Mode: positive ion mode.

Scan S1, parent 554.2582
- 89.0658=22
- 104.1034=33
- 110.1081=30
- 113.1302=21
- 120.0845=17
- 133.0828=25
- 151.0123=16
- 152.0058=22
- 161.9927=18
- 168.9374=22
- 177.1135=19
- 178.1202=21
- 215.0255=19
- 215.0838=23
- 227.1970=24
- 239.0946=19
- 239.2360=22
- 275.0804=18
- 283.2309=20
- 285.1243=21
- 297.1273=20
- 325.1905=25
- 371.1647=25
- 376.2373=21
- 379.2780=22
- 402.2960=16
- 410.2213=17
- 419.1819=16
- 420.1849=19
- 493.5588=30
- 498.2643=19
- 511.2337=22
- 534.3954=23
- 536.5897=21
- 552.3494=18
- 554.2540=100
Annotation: No annotation. tR 8.6 min.

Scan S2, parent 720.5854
- 83.0893=4
- 120.9706=3
- 150.1342=7
- 155.1814=3
- 165.0891=4
- 167.9982=4
- 181.1202=3
- 184.0721=100 [C5H15NO4P+]
- 185.0782=15
- 201.1173=3
- 231.0909=3
- 278.1155=3
- 321.2351=3
- 325.2715=4 [C20H37O3+]
- 333.2374=3
- 339.2909=5 [C21H39O3+]
- 340.2906=3
- 362.1966=3
- 387.1806=3
- 449.3205=3
- 515.3096=3
- 539.4025=4
- 562.3220=4
- 577.5135=14
- 577.6340=3
- 578.5237=8 [C33H73NO4P+]
- 618.3997=3
- 640.5031=3
- 717.4866=4
- 718.6121=3
Annotation: Level 3: PC O-32:0 | C40H82NO7P | [M+H]+. tR 9.1 min.

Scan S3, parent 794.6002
- 111.1173=3
- 124.9972=4
- 184.0732=100 [C5H15NO4P+]
- 185.0749=6
- 186.0785=5
- 195.0061=4
- 339.2900=5 [C21H39O3+]
- 542.4932=4
- 603.5316=8 [C39H71O4+]
- 605.5494=4 [C39H73O4+]
- 606.5474=6 [C38H72NO4+]
- 666.4799=3
- 725.5613=4
- 733.5128=11
- 734.5099=5
- 737.5363=3
- 792.5887=10
- 794.5995=8 [precursor]
Annotation: Lipid: PC O-38:5 (C46H84NO7P, [M+H]+). tR 9.4 min.

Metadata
Source: Homo sapiens
Acquired on: maXis
Method: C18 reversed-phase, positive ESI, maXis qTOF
Material: sputum
Title: Cross Sectional CF Sputum Samples
Tags: cystic fibrosis, sputum
